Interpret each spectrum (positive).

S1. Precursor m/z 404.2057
# high
404.206 [C22H30NO6+ (precursor)]
# mid
130.050 [C5H8NO3+] 330.206 [C20H28NO3+ (C2H2O3 lost)] 358.200 [C21H28NO4+ (CH2O2 lost)]
# low
102.055 [C4H8NO2+] 161.132 [C12H17+] 211.148 [C16H19+] 233.153 [C15H21O2+] 239.143 [C17H19O+] 293.210 312.195 [C20H26NO2+ (C2H4O4 lost)] 331.209 376.211 [C21H30NO5+ (CO lost)] 386.194 [C22H28NO5+ (H2O lost)]
-> Ion C22H30NO6+, likely [M+H]+ of C22H29NO6; structure open. Confidence 0.79. tR 5.8 min.

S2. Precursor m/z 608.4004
# high
114.055 [C5H8NO2+] 194.117 [C11H16NO2+] 453.306 [C23H41N4O5+] 481.301 [C24H41N4O6+]
# mid
58.065 [C3H8N+] 100.112 [C6H14N+] 157.097 [C7H13N2O2+] 271.165 [C13H23N2O4+] 608.400 [C31H54N5O7+ (precursor)]
# low
86.060 [C4H8NO+] 175.107 [C7H15N2O3+] 212.128 [C11H18NO3+] 213.159 [C11H21N2O2+] 368.254 [C19H34N3O4+]
-> Ion C31H54N5O7+, likely [M+H]+ of C31H53N5O7; structure open. Confidence 1.00. tR 5.8 min.
Structure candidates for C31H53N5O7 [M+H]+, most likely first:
- 7% CCC(C)C1NC(=O)C2CCCN2C(=O)C(C(C)CC)OC(=O)CCNC(=O)C(C)N(C)C(=O)C(C(C)CC)N(C)C1=O
- 6% CCC(C)C1N=C(O)C2CCCN2C(=O)C(CC(C)C)OC(=O)CCN=C(O)C(C)N(C)C(=O)C(C(C)CC)N(C)C1=O
- 87% other

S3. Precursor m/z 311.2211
# high
109.065 [C7H9O+] 137.059 [C8H9O2+] 165.127 [C11H17O+] 293.210 [C18H29O3+ (H2O lost)]
# mid
81.033 [C5H5O+] 81.070 [C6H9+] 95.049 [C6H7O+] 275.200 [C18H27O2+ (2 H2O lost)]
# low
79.054 [C6H7+] 83.085 [C6H11+] 93.070 [C7H9+] 107.085 [C8H11+] 147.117 [C11H15+] 294.214
-> Composition C18H31O4+; not identified further. Confidence 1.00. tR 5.9 min.

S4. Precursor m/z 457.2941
# high
71.085 [C5H11+] 241.122 [C16H17O2+]
# mid
189.091 [C12H13O2+]
# low
93.070 95.085 99.080 [C6H11O+] 163.148 213.127 223.111 [C16H15O+] 226.098 231.101 242.125 411.289 [C27H39O3+ (CH2O2 lost)] 439.283 [C28H39O4+ (H2O lost)]
-> Composition C28H41O5+; not identified further. Confidence 0.99. tR 5.9 min.

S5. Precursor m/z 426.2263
# high
285.184 [C19H25O2+] 426.226 [C25H32NO5+ (precursor)]
# mid
85.065 [C5H9O+] 113.059 [C6H9O2+] 267.174 [C19H23O+] 390.205 [C25H28NO3+ (2 H2O lost)] 408.216 [C25H30NO4+ (H2O lost)] 409.273
# low
121.065 [C8H9O+] 159.080 [C11H11O+] 190.086 [C11H12NO2+] 297.220 [C21H29O+] 385.235 391.262
-> Best ion formula, uncertain: C25H32NO5+. Confidence 0.87. tR 5.8 min.

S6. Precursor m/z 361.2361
# high
109.101 [C8H13+] 343.226 [C22H31O3+ (H2O lost)]
# mid
95.049 [C6H7O+] 123.044 [C7H7O2+] 145.101 [C11H13+] 147.117 [C11H15+] 155.070 [C8H11O3+] 159.116 [C12H15+] 187.148 [C14H19+] 189.163 [C14H21+] 235.132 [C14H19O3+] 311.199 [C21H27O2+ (CH6O2 lost)] 329.172 361.236 [C22H33O4+ (precursor)]
-> Composition C22H33O4+; not identified further. Class: Prenol lipids. Confidence 1.00. tR 5.8 min.

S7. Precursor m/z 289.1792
# high
159.080 [C11H11O+] 271.169 [C18H23O2+ (H2O lost)] 289.179 [C18H25O3+ (precursor)]
# mid
119.085 [C9H11+] 135.080 [C9H11O+]
# low
57.034 [C3H5O+] 93.070 [C7H9+] 107.085 [C8H11+] 121.101 147.080 [C10H11O+] 161.096 [C11H13O+] 173.096 [C12H13O+] 177.091 [C11H13O2+] 253.158 [C18H21O+ (2 H2O lost)]
-> Composition C18H25O3+; not identified further. Confidence 1.00. tR 5.7 min.

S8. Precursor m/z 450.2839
# high
120.044 [C7H6NO+] 138.055 [C7H8NO2+]
# low
71.085 [C5H11+] 83.085 97.101 [C7H13+] 99.080 [C6H11O+] 121.048 125.096 [C8H13O+] 161.132 [C12H17+] 179.143 189.112 [C9H17O4+] 242.153 260.164 [C16H22NO2+] 277.216 [C18H29O2+]
-> Ion C25H40NO6+, likely [M+H]+ of C25H39NO6; structure open. Confidence 0.95. tR 5.9 min.

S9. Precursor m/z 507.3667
# high
67.054 [C5H7+] 81.070 [C6H9+] 277.216 [C18H29O2+] 295.226 [C18H31O3+]
# mid
69.070 [C5H9+] 93.070 [C7H9+] 95.085 [C7H11+] 97.101 [C7H13+] 107.085 [C8H11+] 121.101 125.096 [C8H13O+] 133.101 149.132 [C11H17+] 195.138 [C12H19O2+]
-> Composition C30H51O6+; not identified further. Confidence 0.98. tR 5.8 min.

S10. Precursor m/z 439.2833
# high
71.085 [C5H11+] 189.091 [C12H13O2+] 283.169 [C19H23O2+] 284.176 [C19H24O2+•] 439.283 [C28H39O4+ (precursor)]
# mid
99.080 [C6H11O+] 109.101 [C8H13+] 285.183 [C19H25O2+] 411.289 [C27H39O3+ (CO lost)] 421.273 [C28H37O3+ (H2O lost)]
# low
81.070 [C6H9+] 121.101 155.106 [C9H15O2+] 241.122 [C16H17O2+]
-> Composition C28H39O4+; not identified further. Confidence 0.99. tR 5.9 min.

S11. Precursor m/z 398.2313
# high
304.154 [C17H22NO4+ (C7H10 lost)]
# mid
188.055 199.148 [C15H19+] 286.143 [C17H20NO3+] 293.211 [C18H29O3+] 370.237 [C23H32NO3+ (CO lost)] 398.232 [C24H32NO4+ (precursor)]
# low
84.044 [C4H6NO+] 152.034 [C7H6NO3+] 173.132 [C13H17+] 258.148 [C16H20NO2+] 260.128 [C15H18NO3+] 305.157 380.221 [C24H30NO3+ (H2O lost)]
-> Best ion formula, uncertain: C24H32NO4+. Confidence 0.67. tR 5.8 min.
Structure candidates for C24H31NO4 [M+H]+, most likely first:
- 14% Altercrasin E, CC=CC1C=C2C=CC3CC(C)CCC3C2(C)C(=O)C12C(=O)NC(C(C)O)C2=O
- 7% CC=CC=CC1C=CC2CC(C)C=CC2C1(C)C(O)=C1C(=O)NC(C(C)O)C1=O (in silico)
- 79% other

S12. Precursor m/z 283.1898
# high
265.179 [C16H25O3+ (H2O lost)]
# low
81.033 [C5H5O+] 81.070 [C6H9+] 83.085 [C6H11+] 93.070 [C7H9+] 95.085 [C7H11+] 107.085 [C8H11+] 117.070 [C9H9+] 129.054 [C6H9O3+] 165.127 [C11H17O+] 177.088 181.086 [C10H13O3+] 247.169 [C16H23O2+ (2 H2O lost)] 266.183
-> Ion C16H27O4+, likely [M+H]+ of C16H26O4; structure open. Confidence 0.96. tR 5.7 min.

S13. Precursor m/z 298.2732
# high
280.263 [C18H34NO+ (H2O lost)]
# mid
67.054 [C5H7+] 69.070 [C5H9+] 81.070 [C6H9+] 95.085 [C7H11+] 109.101 [C8H13+] 279.231 280.234
# low
71.085 [C5H11+] 83.085 [C6H11+] 93.070 [C7H9+] 97.101 [C7H13+] 107.085 [C8H11+] 121.101
-> Composition C18H36NO2+; not identified further. Confidence 0.97. tR 5.8 min.

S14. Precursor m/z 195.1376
# high
67.054 [C5H7+] 81.070 [C6H9+] 93.070 [C7H9+] 195.138 [C12H19O2+ (precursor)]
# mid
79.054 [C6H7+] 83.049 [C5H7O+] 95.085 [C7H11+] 107.085 [C8H11+ (C4H8O2 lost)] 133.101 135.117 [C10H15+ (C2H4O2 lost)] 149.132 [C11H17+ (CH2O2 lost)] 159.116 [C12H15+ (2 H2O lost)] 177.127 [C12H17O+ (H2O lost)] 178.086
-> Composition C12H19O2+; not identified further. Confidence 1.00. tR 5.7 min.

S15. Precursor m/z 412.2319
# high
151.111 [C10H15O+] 293.210 [C18H29O3+]
# mid
358.200 [C21H28NO4+ (3 H2O lost)] 376.211 [C21H30NO5+ (2 H2O lost)]
# low
71.085 [C5H11+] 99.080 [C6H11O+] 125.096 [C8H13O+] 177.127 [C12H17O+] 234.112 [C13H16NO3+] 260.128 269.190 [C19H25O+] 275.200 [C18H27O2+] 294.214 348.216 [C20H30NO4+ (CH2O2 + H2O lost)]
-> Formula C21H33NO7 ([M+H]+), rings plus double bonds: 6. No structure assigned. tR 5.8 min.

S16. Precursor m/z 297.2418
# high
71.085 [C5H11+] 99.080 [C6H11O+] 113.096 [C7H13O+] 279.231 [C18H31O2+ (H2O lost)]
# mid
67.054 [C5H7+] 81.070 [C6H9+] 85.101 [C6H13+] 95.085 [C7H11+] 109.101 [C8H13+] 133.101 147.116 [C11H15+] 149.132 [C11H17+] 163.148 [C12H19+] 261.221 [C18H29O+ (2 H2O lost)]
-> Composition C18H33O3+; not identified further. Confidence 1.00. tR 5.7 min.

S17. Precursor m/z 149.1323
# high
149.132 [C11H17+ (precursor)]
# mid
67.054 [C5H7+ (C6H10 lost)] 81.070 [C6H9+ (C5H8 lost)] 93.070 [C7H9+ (C4H8 lost)] 107.085 [C8H11+ (C3H6 lost)]
# low
69.070 [C5H9+ (C6H8 lost)] 79.054 [C6H7+ (C5H10 lost)] 83.085 [C6H11+ (C5H6 lost)] 91.054 [C7H7+ (C4H10 lost)] 94.073 95.085 [C7H11+ (C4H6 lost)] 108.089 121.101 132.044
-> Composition C11H17+; not identified further. Confidence 1.00. tR 5.8 min.

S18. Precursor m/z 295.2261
# high
277.216 [C18H29O2+ (H2O lost)] 295.226 [C18H31O3+ (precursor)]
# mid
67.054 [C5H7+] 81.070 [C6H9+] 93.070 [C7H9+] 95.085 [C7H11+] 97.101 [C7H13+] 99.080 [C6H11O+] 107.085 [C8H11+] 109.101 [C8H13+] 121.101 125.096 [C8H13O+] 151.111 [C10H15O+] 189.112
-> Composition C18H31O3+; not identified further. Confidence 1.00. tR 5.8 min.

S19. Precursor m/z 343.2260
# high
109.101 [C8H13+] 343.226 [C22H31O3+ (precursor)]
# mid
67.054 [C5H7+] 95.049 [C6H7O+] 123.044 [C7H7O2+] 145.101 [C11H13+] 147.116 [C11H15+] 155.070 [C8H11O3+] 187.148 [C14H19+] 189.163 [C14H21+]
# low
107.085 [C8H11+] 119.085 [C9H11+] 133.101 293.189 [C21H25O+ (CH6O2 lost)]
-> Composition C22H31O3+; not identified further. Confidence 1.00. tR 5.7 min.

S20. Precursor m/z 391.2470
# high
123.044 [C7H7O2+] 149.023 [C8H5O3+] 251.200 [C16H27O2+] 391.248 [C23H35O5+ (precursor)]
# mid
81.070 [C6H9+] 95.049 [C6H7O+] 95.085 [C7H11+] 107.085 [C8H11+] 109.101 [C8H13+] 121.101 135.117 [C10H15+] 191.179 [C14H23+] 313.216 [C21H29O2+ (C2H6O3 lost)] 373.236 [C23H33O4+ (H2O lost)]
-> Composition C23H35O5+; not identified further. Confidence 1.00. tR 5.8 min.

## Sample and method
Source: Alternaria
MS platform: Q Exactive
Time: 3 weeks
Method: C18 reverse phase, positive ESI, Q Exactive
Extract: ethyl acetate
Material: fungal culture extract
Dataset: Chemical and Genetic Fungal Diversity
MassIVE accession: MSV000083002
